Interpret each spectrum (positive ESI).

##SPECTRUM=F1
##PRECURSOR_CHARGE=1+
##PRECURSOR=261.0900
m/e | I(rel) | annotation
84.0437 | 895 | C4H6NO+
84.0808 | 818 | C5H10N+
86.0956 | 999 | C5H12N+
129.1024 | 418 | 
130.0493 | 341 | C5H8NO3+
132.1023 | 959 | C6H14NO2+
150.0562 | 802 | 
157.1372 | 458 | 
167.0805 | 891 | C8H11N2O2+
213.0869 | 664 | C9H13N2O4+
Result: Ion C10H17N2O4S+, likely [M+H]+ of C10H16N2O4S; structure open. Confidence 0.92. Retention time: 1.0 min.
Ranked candidates for C10H16N2O4S [M+H]+: 0.23 PyroGlu-Met, CSCCC(NC(=O)C1CCC(=O)N1)C(=O)O; 0.77 none of these

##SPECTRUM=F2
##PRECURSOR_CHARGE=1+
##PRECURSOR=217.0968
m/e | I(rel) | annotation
86.0590 | 52 | C4H8NO+
86.0915 | 132 | 
115.0544 | 66 | C9H7+
129.1012 | 178 | 
131.0702 | 60 | 
143.0749 | 83 | 
144.0802 | 999 | C10H10N+
145.0830 | 93 | 
171.0736 | 74 | 
217.0960 | 67 | precursor
Result: Ion C12H13N2O2+, likely [M+H]+ of C12H12N2O2; structure open. Confidence 0.90. Retention time: 1.4 min.

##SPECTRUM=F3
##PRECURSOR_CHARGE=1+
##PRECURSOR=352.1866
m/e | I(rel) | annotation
86.0958 | 305 | C5H12N+
136.0741 | 187 | 
143.1171 | 999 | C7H15N2O+
171.1122 | 180 | C8H15N2O2+
182.0802 | 488 | C9H12NO3+
185.0934 | 366 | C11H11N3+•
187.1066 | 198 | C8H15N2O3+
253.1163 | 197 | 
350.1694 | 319 | 
350.2030 | 588 | 
Result: Ion C17H26N3O5+, likely [M+H]+ of C17H25N3O5; structure open. Confidence 0.99. Retention time: 2.0 min.
Ranked candidates for C17H25N3O5 [M+H]+: 0.21 Gly-Leu-Tyr, CC(C)CC(NC(=O)CN)C(=O)NC(Cc1ccc(O)cc1)C(=O)O; 0.10 Gly-Ile-Tyr, CCC(C)C(NC(=O)CN)C(=O)NC(Cc1ccc(O)cc1)C(=O)O; 0.07 Val-Ala-Tyr, CC(NC(=O)C(N)C(C)C)C(=O)NC(Cc1ccc(O)cc1)C(=O)O; 0.04 Leu-Gly-Tyr, CC(C)CC(N)C(=O)NCC(=O)NC(Cc1ccc(O)cc1)C(=O)O; 0.58 none of these

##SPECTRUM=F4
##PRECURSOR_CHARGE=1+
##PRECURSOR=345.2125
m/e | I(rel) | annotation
86.0955 | 999 | C5H12N+
132.1023 | 476 | C6H14NO2+
143.1185 | 149 | C7H15N2O+
157.0941 | 158 | 
186.1234 | 591 | C8H16N3O2+
189.1222 | 642 | C8H17N2O3+
201.1257 | 158 | C12H15N3+•
214.1198 | 425 | 
246.1452 | 369 | 
345.2167 | 281 | 
Result: Ion C15H29N4O5+, likely [M+H]+ of C15H28N4O5; structure open. Confidence 0.95. Retention time: 2.0 min.

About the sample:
Mass spectrometer: maXis
Method: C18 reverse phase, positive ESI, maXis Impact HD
Run type: blank
Project: HMP cultures full set
Tags: bacteria, cultures, gut
